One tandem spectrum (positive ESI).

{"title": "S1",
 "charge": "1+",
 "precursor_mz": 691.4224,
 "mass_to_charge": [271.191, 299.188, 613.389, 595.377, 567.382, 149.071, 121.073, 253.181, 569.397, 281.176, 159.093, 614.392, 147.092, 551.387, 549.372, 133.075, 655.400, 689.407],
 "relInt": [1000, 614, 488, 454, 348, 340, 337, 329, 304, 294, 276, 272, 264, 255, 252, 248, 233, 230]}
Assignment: Level 4: C36H51FN10O3 | [M+H]+. Retention 6.1 min.
Fragment ions: m/z 253.181 C15H25O3+; m/z 271.191 C16H23N4+; m/z 595.377 C33H48FN6O3+ (loss of C3H4N4); m/z 613.389 C34H46FN10+ (loss of C2H6O3); m/z 655.400 C36H48FN10O+ (loss of 2 H2O)

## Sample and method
Sample origin: Sarcophyton glaucum
Instrument: maXis
Sample metadata: material: soft coral crude extract; strain: S. glaucum clade F; method: C18 reverse phase, ESI positive, maXis; extract: dichloromethane-methanol (1:1); setting: Short Drop-Off; latitude and longitude as deposited: 7.27 N, 134.53 E
Study: Sarcophyton coral samples from Palau
